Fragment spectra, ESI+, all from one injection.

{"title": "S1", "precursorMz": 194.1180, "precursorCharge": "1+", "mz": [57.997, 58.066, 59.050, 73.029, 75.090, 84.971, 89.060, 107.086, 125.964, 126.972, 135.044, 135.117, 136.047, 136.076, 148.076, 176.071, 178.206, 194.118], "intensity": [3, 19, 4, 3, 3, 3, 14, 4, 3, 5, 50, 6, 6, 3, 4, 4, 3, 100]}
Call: Ion formula C11H16NO2+; adduct and structure open. It comes off at 257 s.
Ranked candidates: (3-carboxyphenyl)methyl-trimethylazanium, C[N+](C)(C)Cc1cccc(C(=O)O)c1 as [M]+: 22%; (4-carboxyphenyl)methyl-trimethylazanium, C[N+](C)(C)Cc1ccc(C(=O)O)cc1 as [M]+: 17%; 1,3-Benzodioxolylbutanamine, CCC(N)Cc1ccc2c(c1)OCO2 as [M+H]+: 11%; C[N+](C)(C)CC(=O)c1ccc(O)cc1 as [M]+ (in silico): 3%; other: 47%
Fragment ions: 194.118 C11H16NO2+ precursor; 148.076 C9H10NO+ (loss of C2H6O); 136.076 C8H10NO+ (loss of C3H6O); 135.117 C10H15+ (loss of CHNO2); 135.044 C8H7O2+ (loss of C3H9N); 107.086 C8H11+ (loss of C3H5NO2); 73.029 C3H5O2+; 59.050 C3H7O+; 58.066 C3H8N+

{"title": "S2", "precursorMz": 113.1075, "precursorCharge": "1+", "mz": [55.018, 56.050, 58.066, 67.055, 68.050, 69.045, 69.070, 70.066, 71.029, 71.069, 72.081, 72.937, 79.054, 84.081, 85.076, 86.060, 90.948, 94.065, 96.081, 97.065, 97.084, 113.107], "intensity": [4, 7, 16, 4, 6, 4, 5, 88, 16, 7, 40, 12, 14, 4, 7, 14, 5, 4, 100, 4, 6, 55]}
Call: Ion formula C6H13N2+; adduct and structure open. It comes off at 228 s.
Fragment ions: 113.107 C6H13N2+ precursor; 96.081 C6H10N+ (loss of NH3); 85.076 C4H9N2+ (loss of C2H4); 84.081 C5H10N+ (loss of CH3N); 72.081 C4H10N+ (loss of C2H3N); 70.066 C4H8N+ (loss of C2H5N); 69.070 C5H9+ (loss of CH4N2); 69.045 C3H5N2+ (loss of C3H8); 68.050 C4H6N+ (loss of C2H7N); 58.066 C3H8N+ (loss of C3H5N); 56.050 C3H6N+ (loss of C3H7N)

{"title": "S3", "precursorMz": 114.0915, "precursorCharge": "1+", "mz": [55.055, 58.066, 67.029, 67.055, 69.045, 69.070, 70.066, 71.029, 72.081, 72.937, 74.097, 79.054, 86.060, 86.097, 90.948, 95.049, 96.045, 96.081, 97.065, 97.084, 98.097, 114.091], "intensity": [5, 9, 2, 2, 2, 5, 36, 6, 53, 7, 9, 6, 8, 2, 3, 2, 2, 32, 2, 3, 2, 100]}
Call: Ion formula C6H12NO+; adduct and structure open. It comes off at 265 s.
Fragment ions: 114.091 C6H12NO+ precursor; 97.065 C6H9O+ (loss of NH3); 96.081 C6H10N+ (loss of H2O); 86.060 C4H8NO+ (loss of C2H4); 79.054 C6H7+ (loss of H2O + NH3); 72.081 C4H10N+ (loss of C2H2O); 70.066 C4H8N+ (loss of C2H4O); 69.070 C5H9+ (loss of CH3NO); 67.055 C5H7+ (loss of CH5NO); 58.066 C3H8N+ (loss of C3H4O); 55.055 C4H7+ (loss of C2H5NO)

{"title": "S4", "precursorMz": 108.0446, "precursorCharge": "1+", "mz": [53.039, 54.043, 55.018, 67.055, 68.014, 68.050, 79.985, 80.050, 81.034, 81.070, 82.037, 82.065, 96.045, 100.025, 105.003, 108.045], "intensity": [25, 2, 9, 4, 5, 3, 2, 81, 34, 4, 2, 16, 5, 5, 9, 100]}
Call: Ion formula C6H6NO+; adduct and structure open. It comes off at 228 s.
Ranked candidates: 3-amino-4-hydroxycyclohexa-2,5-dien-1-one, NC1=CC(=O)C=CC1O as [M+H-H2O]+: 18%; Pyridine-3-carbaldehyde, O=Cc1cccnc1 as [M+H]+: 5%; other: 77%
Fragment ions: 108.045 C6H6NO+ precursor; 81.034 C5H5O+ (loss of HCN); 80.050 C5H6N+ (loss of CO); 68.014 C3H2NO+ (loss of C3H4); 55.018 C3H3O+ (loss of C3H3N); 53.039 C4H5+ (loss of C2HNO)

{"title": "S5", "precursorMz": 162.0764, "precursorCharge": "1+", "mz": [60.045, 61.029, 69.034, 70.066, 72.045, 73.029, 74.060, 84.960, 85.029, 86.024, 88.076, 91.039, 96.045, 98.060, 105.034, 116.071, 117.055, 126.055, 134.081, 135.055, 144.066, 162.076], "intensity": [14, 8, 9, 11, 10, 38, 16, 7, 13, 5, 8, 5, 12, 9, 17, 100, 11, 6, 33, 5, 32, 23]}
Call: Ion formula C6H12NO4+; adduct and structure open. It comes off at 219 s.
Fragment ions: 162.076 C6H12NO4+ precursor; 144.066 C6H10NO3+ (loss of H2O); 134.081 C5H12NO3+ (loss of CO); 126.055 C6H8NO2+ (loss of 2 H2O); 117.055 C5H9O3+ (loss of CH3NO); 116.071 C5H10NO2+ (loss of CH2O2); 98.060 C5H8NO+ (loss of CH2O2 + H2O); 96.045 C5H6NO+ (loss of CH6O3); 91.039 C3H7O3+ (loss of C3H5NO); 88.076 C4H10NO+ (loss of C2H2O3); 86.024 C3H4NO2+ (loss of C3H8O2); 85.029 C4H5O2+ (loss of C2H7NO2); 74.060 C3H8NO+ (loss of C3H4O3); 73.029 C3H5O2+ (loss of C3H7NO2); 72.045 C3H6NO+ (loss of C3H6O3); 70.066 C4H8N+ (loss of C2H4O4); 69.034 C4H5O+ (loss of C2H7NO3); 61.029 C2H5O2+; 60.045 C2H6NO+

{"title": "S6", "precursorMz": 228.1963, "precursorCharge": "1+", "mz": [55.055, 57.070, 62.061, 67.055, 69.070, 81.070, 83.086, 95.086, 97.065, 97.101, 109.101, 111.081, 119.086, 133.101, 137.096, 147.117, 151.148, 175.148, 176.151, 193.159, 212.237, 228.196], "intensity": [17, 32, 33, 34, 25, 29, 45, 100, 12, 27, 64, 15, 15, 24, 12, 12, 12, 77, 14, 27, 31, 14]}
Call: Ion formula C13H26NO2+; adduct and structure open. It comes off at 243 s.
Fragment ions: 228.196 C13H26NO2+ precursor; 193.159 C13H21O+ (loss of H2O + NH3); 175.148 C13H19+ (loss of 2 H2O + NH3); 151.148 C11H19+ (loss of C2H7NO2); 147.117 C11H15+ (loss of C2H11NO2); 133.101 C10H13+ (loss of C3H13NO2); 119.086 C9H11+; 111.081 C7H11O+; 109.101 C8H13+; 97.101 C7H13+; 97.065 C6H9O+; 95.086 C7H11+; 83.086 C6H11+; 81.070 C6H9+; 69.070 C5H9+; 67.055 C5H7+; 62.061 C2H8NO+; 57.070 C4H9+; 55.055 C4H7+

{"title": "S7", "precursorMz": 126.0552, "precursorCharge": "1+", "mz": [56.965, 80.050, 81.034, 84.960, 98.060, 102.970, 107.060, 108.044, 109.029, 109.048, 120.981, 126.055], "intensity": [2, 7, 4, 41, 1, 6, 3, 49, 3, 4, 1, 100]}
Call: Likely formula C6H7NO2 ([M+H]+, ion C6H8NO2+). Class: Phenols. It comes off at 215 s.
Ranked candidates for C6H7NO2 [M+H]+: 4-aminobenzene-1,3-diol, Nc1ccc(O)cc1O: 11%; 4-Aminocatechol, Nc1ccc(O)c(O)c1: 11%; 3-aminobenzene-1,2-diol, Nc1cccc(O)c1O: 7%; 2-aminobenzene-1,3-diol, Nc1c(O)cccc1O: 5%; aminohydroquinone, Nc1cc(O)ccc1O: 4%; other: 62%
Fragment ions: 126.055 C6H8NO2+ precursor; 109.029 C6H5O2+ (loss of NH3); 108.044 C6H6NO+ (loss of H2O); 81.034 C5H5O+ (loss of CH3NO); 80.050 C5H6N+ (loss of CH2O2)

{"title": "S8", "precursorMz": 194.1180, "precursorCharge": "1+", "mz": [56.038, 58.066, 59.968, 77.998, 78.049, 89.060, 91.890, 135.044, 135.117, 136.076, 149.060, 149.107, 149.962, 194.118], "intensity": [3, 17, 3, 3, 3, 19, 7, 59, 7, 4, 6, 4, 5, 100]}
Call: Ion formula C11H16NO2+; adduct and structure open. It comes off at 247 s.
Ranked candidates: (3-carboxyphenyl)methyl-trimethylazanium, C[N+](C)(C)Cc1cccc(C(=O)O)c1 as [M]+: 22%; (4-carboxyphenyl)methyl-trimethylazanium, C[N+](C)(C)Cc1ccc(C(=O)O)cc1 as [M]+: 17%; 1,3-Benzodioxolylbutanamine, CCC(N)Cc1ccc2c(c1)OCO2 as [M+H]+: 11%; C[N+](C)(C)CC(=O)c1ccc(O)cc1 as [M]+ (in silico): 3%; other: 47%
Fragment ions: 194.118 C11H16NO2+ precursor; 149.060 C9H9O2+ (loss of C2H7N); 136.076 C8H10NO+ (loss of C3H6O); 135.117 C10H15+ (loss of CHNO2); 135.044 C8H7O2+ (loss of C3H9N); 77.998 C4NO+; 58.066 C3H8N+

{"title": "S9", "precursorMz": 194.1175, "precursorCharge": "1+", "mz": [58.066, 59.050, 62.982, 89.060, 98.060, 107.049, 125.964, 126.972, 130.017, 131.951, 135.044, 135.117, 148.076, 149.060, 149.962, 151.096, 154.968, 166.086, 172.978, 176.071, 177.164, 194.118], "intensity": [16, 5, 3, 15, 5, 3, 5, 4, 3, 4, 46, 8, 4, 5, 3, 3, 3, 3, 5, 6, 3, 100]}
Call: Ion formula C11H16NO2+; adduct and structure open. It comes off at 237 s.
Ranked candidates: (3-carboxyphenyl)methyl-trimethylazanium, C[N+](C)(C)Cc1cccc(C(=O)O)c1 as [M]+: 22%; (4-carboxyphenyl)methyl-trimethylazanium, C[N+](C)(C)Cc1ccc(C(=O)O)cc1 as [M]+: 17%; 1,3-Benzodioxolylbutanamine, CCC(N)Cc1ccc2c(c1)OCO2 as [M+H]+: 11%; C[N+](C)(C)CC(=O)c1ccc(O)cc1 as [M]+ (in silico): 3%; other: 47%
Fragment ions: 194.118 C11H16NO2+ precursor; 166.086 C9H12NO2+ (loss of C2H4); 149.060 C9H9O2+ (loss of C2H7N); 148.076 C9H10NO+ (loss of C2H6O); 135.117 C10H15+ (loss of CHNO2); 135.044 C8H7O2+ (loss of C3H9N); 107.049 C7H7O+ (loss of C4H9NO); 98.060 C5H8NO+ (loss of C6H8O); 59.050 C3H7O+; 58.066 C3H8N+

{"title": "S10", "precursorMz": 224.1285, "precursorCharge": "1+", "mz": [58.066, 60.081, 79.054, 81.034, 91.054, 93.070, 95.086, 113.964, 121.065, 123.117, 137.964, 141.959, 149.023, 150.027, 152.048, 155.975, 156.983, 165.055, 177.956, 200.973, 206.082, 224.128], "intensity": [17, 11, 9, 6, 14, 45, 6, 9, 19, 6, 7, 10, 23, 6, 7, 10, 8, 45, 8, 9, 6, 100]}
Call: Ion formula C12H18NO3+; adduct and structure open. It comes off at 255 s.
Fragment ions: 224.128 C12H18NO3+ precursor; 165.055 C9H9O3+ (loss of C3H9N); 152.048 C8H8O3+•; 123.117 C9H15+; 121.065 C8H9O+; 95.086 C7H11+; 93.070 C7H9+; 91.054 C7H7+; 81.034 C5H5O+; 79.054 C6H7+; 60.081 C3H10N+; 58.066 C3H8N+

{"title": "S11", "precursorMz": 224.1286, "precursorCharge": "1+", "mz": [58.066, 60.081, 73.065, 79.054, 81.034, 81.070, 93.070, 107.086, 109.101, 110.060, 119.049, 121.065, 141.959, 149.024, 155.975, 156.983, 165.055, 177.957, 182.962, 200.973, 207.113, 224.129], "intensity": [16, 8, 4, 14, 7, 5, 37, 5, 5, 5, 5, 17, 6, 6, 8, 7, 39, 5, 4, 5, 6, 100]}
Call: Ion formula C12H18NO3+; adduct and structure open. It comes off at 223 s.
Fragment ions: 224.129 C12H18NO3+ precursor; 165.055 C9H9O3+ (loss of C3H9N); 121.065 C8H9O+; 119.049 C8H7O+; 110.060 C6H8NO+; 109.101 C8H13+; 107.086 C8H11+; 93.070 C7H9+; 81.070 C6H9+; 81.034 C5H5O+; 79.054 C6H7+; 73.065 C4H9O+; 60.081 C3H10N+; 58.066 C3H8N+

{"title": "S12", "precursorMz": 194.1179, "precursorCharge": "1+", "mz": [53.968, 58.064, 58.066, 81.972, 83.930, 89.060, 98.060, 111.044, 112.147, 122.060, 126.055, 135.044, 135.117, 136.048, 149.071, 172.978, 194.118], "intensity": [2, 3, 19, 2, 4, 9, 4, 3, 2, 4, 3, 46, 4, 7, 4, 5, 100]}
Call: Likely formula C11H15NO2 ([M+H]+, ion C11H16NO2+). It comes off at 224 s.
Fragment ions: 194.118 C11H16NO2+ precursor; 135.117 C10H15+ (loss of CHNO2); 135.044 C8H7O2+ (loss of C3H9N); 126.055 C6H8NO2+ (loss of C5H8); 122.060 C7H8NO+ (loss of C4H8O); 111.044 C6H7O2+ (loss of C5H9N); 98.060 C5H8NO+ (loss of C6H8O); 58.066 C3H8N+; 58.064 C3H8N+

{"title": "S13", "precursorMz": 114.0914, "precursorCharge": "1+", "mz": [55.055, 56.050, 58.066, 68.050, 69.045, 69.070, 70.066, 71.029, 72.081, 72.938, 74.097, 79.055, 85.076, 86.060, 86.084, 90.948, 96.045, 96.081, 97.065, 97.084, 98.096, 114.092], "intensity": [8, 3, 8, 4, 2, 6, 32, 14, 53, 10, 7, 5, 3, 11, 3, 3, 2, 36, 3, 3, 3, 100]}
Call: Ion formula C6H12NO+; adduct and structure open. It comes off at 244 s.
Fragment ions: 114.092 C6H12NO+ precursor; 97.065 C6H9O+ (loss of NH3); 96.081 C6H10N+ (loss of H2O); 86.060 C4H8NO+ (loss of C2H4); 79.055 C6H7+ (loss of H2O + NH3); 72.081 C4H10N+ (loss of C2H2O); 70.066 C4H8N+ (loss of C2H4O); 69.070 C5H9+ (loss of CH3NO); 68.050 C4H6N+ (loss of C2H6O); 58.066 C3H8N+ (loss of C3H4O); 56.050 C3H6N+ (loss of C3H6O); 55.055 C4H7+ (loss of C2H5NO)

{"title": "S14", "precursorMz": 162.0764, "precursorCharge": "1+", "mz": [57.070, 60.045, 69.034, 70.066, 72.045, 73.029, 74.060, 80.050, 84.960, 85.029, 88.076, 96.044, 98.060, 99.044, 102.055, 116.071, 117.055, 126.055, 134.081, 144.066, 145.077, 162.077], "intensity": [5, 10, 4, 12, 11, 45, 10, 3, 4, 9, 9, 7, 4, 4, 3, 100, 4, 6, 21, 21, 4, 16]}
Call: Ion formula C6H12NO4+; adduct and structure open. It comes off at 251 s.
Fragment ions: 162.077 C6H12NO4+ precursor; 144.066 C6H10NO3+ (loss of H2O); 134.081 C5H12NO3+ (loss of CO); 126.055 C6H8NO2+ (loss of 2 H2O); 117.055 C5H9O3+ (loss of CH3NO); 116.071 C5H10NO2+ (loss of CH2O2); 99.044 C5H7O2+ (loss of CH5NO2); 98.060 C5H8NO+ (loss of CH2O2 + H2O); 96.044 C5H6NO+ (loss of CH6O3); 88.076 C4H10NO+ (loss of C2H2O3); 85.029 C4H5O2+ (loss of C2H7NO2); 74.060 C3H8NO+ (loss of C3H4O3); 73.029 C3H5O2+ (loss of C3H7NO2); 72.045 C3H6NO+ (loss of C3H6O3); 70.066 C4H8N+ (loss of C2H4O4); 60.045 C2H6NO+; 57.070 C4H9+

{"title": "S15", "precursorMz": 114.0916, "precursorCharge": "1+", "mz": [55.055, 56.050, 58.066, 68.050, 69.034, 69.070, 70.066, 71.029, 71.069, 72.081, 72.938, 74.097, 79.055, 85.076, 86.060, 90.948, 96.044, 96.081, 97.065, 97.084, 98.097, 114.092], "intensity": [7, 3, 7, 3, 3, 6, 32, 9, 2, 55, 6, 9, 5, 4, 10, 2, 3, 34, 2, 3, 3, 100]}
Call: Likely formula C6H11NO ([M+H]+, ion C6H12NO+). It comes off at 233 s.
Ranked candidates for C6H11NO [M+H]+: 3-iminohexan-2-one, CCCC(=N)C(C)=O: 8%; 2-Acetylpyrrolidine, CC(=O)C1CCCN1: 5%; 5-iminohexan-2-one, CC(=N)CCC(C)=O: 3%; other: 84%
Fragment ions: 114.092 C6H12NO+ precursor; 96.081 C6H10N+ (loss of H2O); 86.060 C4H8NO+ (loss of C2H4); 79.055 C6H7+ (loss of H2O + NH3); 72.081 C4H10N+ (loss of C2H2O); 70.066 C4H8N+ (loss of C2H4O); 69.070 C5H9+ (loss of CH3NO); 69.034 C4H5O+ (loss of C2H7N); 68.050 C4H6N+ (loss of C2H6O); 58.066 C3H8N+ (loss of C3H4O); 56.050 C3H6N+ (loss of C3H6O); 55.055 C4H7+ (loss of C2H5NO)

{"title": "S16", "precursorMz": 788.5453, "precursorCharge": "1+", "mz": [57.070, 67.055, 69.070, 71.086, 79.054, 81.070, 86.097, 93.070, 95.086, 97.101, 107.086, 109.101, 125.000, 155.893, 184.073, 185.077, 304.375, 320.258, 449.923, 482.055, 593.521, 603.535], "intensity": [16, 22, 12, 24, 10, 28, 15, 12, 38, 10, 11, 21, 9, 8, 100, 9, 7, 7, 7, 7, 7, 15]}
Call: Likely formula C42H78NO10P ([M+H]+, ion C42H79NO10P+). Class: Glycerophospholipids. It comes off at 265 s.
Fragment ions: 603.535 C39H71O4+; 320.258 C20H34NO2+; 184.073 C5H15NO4P+; 125.000 C2H6O4P+; 109.101 C8H13+; 107.086 C8H11+; 97.101 C7H13+; 95.086 C7H11+; 93.070 C7H9+; 86.097 C5H12N+; 81.070 C6H9+; 79.054 C6H7+; 71.086 C5H11+; 69.070 C5H9+; 67.055 C5H7+; 57.070 C4H9+

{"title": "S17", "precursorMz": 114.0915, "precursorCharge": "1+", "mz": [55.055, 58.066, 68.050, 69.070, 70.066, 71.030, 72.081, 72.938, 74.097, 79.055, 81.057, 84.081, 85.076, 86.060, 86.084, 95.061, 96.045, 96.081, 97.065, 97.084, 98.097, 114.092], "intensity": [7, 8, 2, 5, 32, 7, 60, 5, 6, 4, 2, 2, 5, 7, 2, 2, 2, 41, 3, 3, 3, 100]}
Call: Likely formula C6H11NO ([M+H]+, ion C6H12NO+). It comes off at 220 s.
Ranked candidates for C6H11NO [M+H]+: 3-iminohexan-2-one, CCCC(=N)C(C)=O: 8%; 2-Acetylpyrrolidine, CC(=O)C1CCCN1: 5%; 5-iminohexan-2-one, CC(=N)CCC(C)=O: 3%; other: 84%
Fragment ions: 114.092 C6H12NO+ precursor; 97.065 C6H9O+ (loss of NH3); 96.081 C6H10N+ (loss of H2O); 86.060 C4H8NO+ (loss of C2H4); 79.055 C6H7+ (loss of H2O + NH3); 72.081 C4H10N+ (loss of C2H2O); 70.066 C4H8N+ (loss of C2H4O); 69.070 C5H9+ (loss of CH3NO); 58.066 C3H8N+ (loss of C3H4O); 55.055 C4H7+ (loss of C2H5NO)

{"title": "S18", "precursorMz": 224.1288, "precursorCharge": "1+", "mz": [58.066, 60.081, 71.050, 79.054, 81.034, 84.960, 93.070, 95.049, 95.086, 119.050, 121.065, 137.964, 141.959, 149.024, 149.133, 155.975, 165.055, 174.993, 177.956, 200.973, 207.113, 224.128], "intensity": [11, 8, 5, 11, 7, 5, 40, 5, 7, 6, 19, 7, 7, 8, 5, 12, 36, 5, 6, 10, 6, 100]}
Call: Ion formula C12H18NO3+; adduct and structure open. It comes off at 233 s.
Fragment ions: 224.128 C12H18NO3+ precursor; 165.055 C9H9O3+ (loss of C3H9N); 149.133 C11H17+ (loss of CHNO3); 121.065 C8H9O+; 119.050 C8H7O+; 95.086 C7H11+; 95.049 C6H7O+; 93.070 C7H9+; 81.034 C5H5O+; 79.054 C6H7+; 71.050 C4H7O+; 60.081 C3H10N+; 58.066 C3H8N+

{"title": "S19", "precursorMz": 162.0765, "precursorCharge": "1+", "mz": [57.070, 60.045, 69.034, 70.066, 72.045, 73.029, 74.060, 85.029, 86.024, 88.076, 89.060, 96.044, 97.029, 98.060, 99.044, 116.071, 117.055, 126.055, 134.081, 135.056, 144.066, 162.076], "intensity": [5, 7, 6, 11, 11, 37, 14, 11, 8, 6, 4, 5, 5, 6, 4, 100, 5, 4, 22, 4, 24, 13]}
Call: Ion formula C6H12NO4+; adduct and structure open. It comes off at 230 s.
Fragment ions: 162.076 C6H12NO4+ precursor; 144.066 C6H10NO3+ (loss of H2O); 134.081 C5H12NO3+ (loss of CO); 117.055 C5H9O3+ (loss of CH3NO); 116.071 C5H10NO2+ (loss of CH2O2); 98.060 C5H8NO+ (loss of CH2O2 + H2O); 97.029 C5H5O2+ (loss of CH7NO2); 96.044 C5H6NO+ (loss of CH6O3); 88.076 C4H10NO+ (loss of C2H2O3); 86.024 C3H4NO2+ (loss of C3H8O2); 85.029 C4H5O2+ (loss of C2H7NO2); 74.060 C3H8NO+ (loss of C3H4O3); 73.029 C3H5O2+ (loss of C3H7NO2); 72.045 C3H6NO+ (loss of C3H6O3); 70.066 C4H8N+ (loss of C2H4O4); 69.034 C4H5O+ (loss of C2H7NO3); 60.045 C2H6NO+; 57.070 C4H9+

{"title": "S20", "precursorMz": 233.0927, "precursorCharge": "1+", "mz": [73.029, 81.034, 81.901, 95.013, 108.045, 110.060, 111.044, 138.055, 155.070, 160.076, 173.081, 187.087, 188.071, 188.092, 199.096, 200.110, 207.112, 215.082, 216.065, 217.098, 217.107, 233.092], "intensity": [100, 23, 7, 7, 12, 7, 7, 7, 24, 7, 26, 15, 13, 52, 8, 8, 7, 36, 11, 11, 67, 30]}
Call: Ion formula C12H13N2O3+; adduct and structure open. It comes off at 221 s.
Fragment ions: 233.092 C12H13N2O3+ precursor; 216.065 C12H10NO3+ (loss of NH3); 215.082 C12H11N2O2+ (loss of H2O); 188.071 C11H10NO2+ (loss of CH3NO); 187.087 C11H11N2O+ (loss of CH2O2); 160.076 C10H10NO+ (loss of C2H3NO2); 155.070 C8H11O3+ (loss of C4H2N2); 138.055 C7H8NO2+ (loss of C5H5NO); 111.044 C6H7O2+; 110.060 C6H8NO+; 108.045 C6H6NO+; 95.013 C5H3O2+; 81.034 C5H5O+; 73.029 C3H5O2+

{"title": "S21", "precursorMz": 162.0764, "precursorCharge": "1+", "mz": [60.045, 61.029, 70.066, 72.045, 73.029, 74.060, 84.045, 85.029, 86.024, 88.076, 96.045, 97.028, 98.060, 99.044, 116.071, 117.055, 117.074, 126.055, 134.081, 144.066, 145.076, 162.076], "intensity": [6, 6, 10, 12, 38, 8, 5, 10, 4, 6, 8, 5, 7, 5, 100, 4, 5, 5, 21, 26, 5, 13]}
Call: Ion formula C6H12NO4+; adduct and structure open. It comes off at 261 s.
Fragment ions: 162.076 C6H12NO4+ precursor; 144.066 C6H10NO3+ (loss of H2O); 134.081 C5H12NO3+ (loss of CO); 126.055 C6H8NO2+ (loss of 2 H2O); 117.055 C5H9O3+ (loss of CH3NO); 116.071 C5H10NO2+ (loss of CH2O2); 99.044 C5H7O2+ (loss of CH5NO2); 98.060 C5H8NO+ (loss of CH2O2 + H2O); 97.028 C5H5O2+ (loss of CH7NO2); 96.045 C5H6NO+ (loss of CH6O3); 88.076 C4H10NO+ (loss of C2H2O3); 86.024 C3H4NO2+ (loss of C3H8O2); 85.029 C4H5O2+ (loss of C2H7NO2); 84.045 C4H6NO+ (loss of C2H6O3); 74.060 C3H8NO+ (loss of C3H4O3); 73.029 C3H5O2+ (loss of C3H7NO2); 72.045 C3H6NO+ (loss of C3H6O3); 70.066 C4H8N+ (loss of C2H4O4); 61.029 C2H5O2+; 60.045 C2H6NO+

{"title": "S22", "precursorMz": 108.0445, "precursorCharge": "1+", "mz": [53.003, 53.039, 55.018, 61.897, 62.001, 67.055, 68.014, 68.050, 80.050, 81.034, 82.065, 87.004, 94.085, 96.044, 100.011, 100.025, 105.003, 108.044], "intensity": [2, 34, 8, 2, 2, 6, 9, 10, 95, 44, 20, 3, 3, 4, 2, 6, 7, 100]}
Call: Ion formula C6H6NO+; adduct and structure open. It comes off at 254 s.
Ranked candidates: 3-amino-4-hydroxycyclohexa-2,5-dien-1-one, NC1=CC(=O)C=CC1O as [M+H-H2O]+: 18%; Pyridine-3-carbaldehyde, O=Cc1cccnc1 as [M+H]+: 5%; other: 77%
Fragment ions: 108.044 C6H6NO+ precursor; 81.034 C5H5O+ (loss of HCN); 80.050 C5H6N+ (loss of CO); 68.014 C3H2NO+ (loss of C3H4); 55.018 C3H3O+ (loss of C3H3N); 53.039 C4H5+ (loss of C2HNO)

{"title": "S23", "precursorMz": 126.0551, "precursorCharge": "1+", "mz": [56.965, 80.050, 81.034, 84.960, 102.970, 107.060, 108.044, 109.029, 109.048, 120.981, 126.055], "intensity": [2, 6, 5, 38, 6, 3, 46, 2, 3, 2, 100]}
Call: Likely formula C6H7NO2 ([M+H]+, ion C6H8NO2+). Class: Phenols. It comes off at 226 s.
Ranked candidates for C6H7NO2 [M+H]+: 4-aminobenzene-1,3-diol, Nc1ccc(O)cc1O: 6%; 4-Aminocatechol, Nc1ccc(O)c(O)c1: 6%; 3-aminobenzene-1,2-diol, Nc1cccc(O)c1O: 6%; 2-aminobenzene-1,3-diol, Nc1c(O)cccc1O: 5%; aminohydroquinone, Nc1cc(O)ccc1O: 4%; other: 73%
Fragment ions: 126.055 C6H8NO2+ precursor; 109.029 C6H5O2+ (loss of NH3); 108.044 C6H6NO+ (loss of H2O); 81.034 C5H5O+ (loss of CH3NO); 80.050 C5H6N+ (loss of CH2O2)

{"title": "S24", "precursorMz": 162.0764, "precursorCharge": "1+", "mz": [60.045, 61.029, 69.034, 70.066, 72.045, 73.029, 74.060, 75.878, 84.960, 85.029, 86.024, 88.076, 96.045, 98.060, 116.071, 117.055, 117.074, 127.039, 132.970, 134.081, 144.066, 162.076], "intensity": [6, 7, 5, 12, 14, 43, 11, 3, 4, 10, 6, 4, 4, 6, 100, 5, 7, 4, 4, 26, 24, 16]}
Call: Ion formula C6H12NO4+; adduct and structure open. It comes off at 240 s.
Fragment ions: 162.076 C6H12NO4+ precursor; 144.066 C6H10NO3+ (loss of H2O); 134.081 C5H12NO3+ (loss of CO); 127.039 C6H7O3+ (loss of H2O + NH3); 117.055 C5H9O3+ (loss of CH3NO); 116.071 C5H10NO2+ (loss of CH2O2); 98.060 C5H8NO+ (loss of CH2O2 + H2O); 96.045 C5H6NO+ (loss of CH6O3); 86.024 C3H4NO2+ (loss of C3H8O2); 85.029 C4H5O2+ (loss of C2H7NO2); 74.060 C3H8NO+ (loss of C3H4O3); 73.029 C3H5O2+ (loss of C3H7NO2); 72.045 C3H6NO+ (loss of C3H6O3); 70.066 C4H8N+ (loss of C2H4O4); 69.034 C4H5O+ (loss of C2H7NO3); 61.029 C2H5O2+; 60.045 C2H6NO+

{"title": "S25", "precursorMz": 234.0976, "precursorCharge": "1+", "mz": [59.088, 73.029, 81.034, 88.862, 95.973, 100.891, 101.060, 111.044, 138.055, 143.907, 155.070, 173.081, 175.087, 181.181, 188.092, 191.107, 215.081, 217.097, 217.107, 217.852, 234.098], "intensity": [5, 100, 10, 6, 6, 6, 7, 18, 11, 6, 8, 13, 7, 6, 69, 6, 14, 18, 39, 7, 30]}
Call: Ion formula C9H16NO6+; adduct and structure open. It comes off at 259 s.
Ranked candidates for C9H15NO6 [M+H]+: 2-[bis(2-formyloxyethyl)amino]ethyl formate, O=COCCN(CCOC=O)CCOC=O: 17%; 2-[(1-carboxy-2-methylpropyl)amino]butanedioic acid, CC(C)C(NC(CC(=O)O)C(=O)O)C(=O)O: 4%; 2-[[(1S)-1-carboxyethyl]amino]hexanedioic acid, CC(NC(CCCC(=O)O)C(=O)O)C(=O)O: 3%; other: 76%
Fragment ions: 234.098 C9H16NO6+ precursor; 188.092 C8H14NO4+ (loss of CH2O2); 173.081 C8H13O4+ (loss of CH3NO2); 155.070 C8H11O3+ (loss of CH5NO3); 138.055 C7H8NO2+ (loss of C2H8O4); 111.044 C6H7O2+; 101.060 C5H9O2+; 81.034 C5H5O+; 73.029 C3H5O2+

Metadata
Organism or sample type: Homo sapiens
Acquired on: Q Exactive
Sample: material: human milk
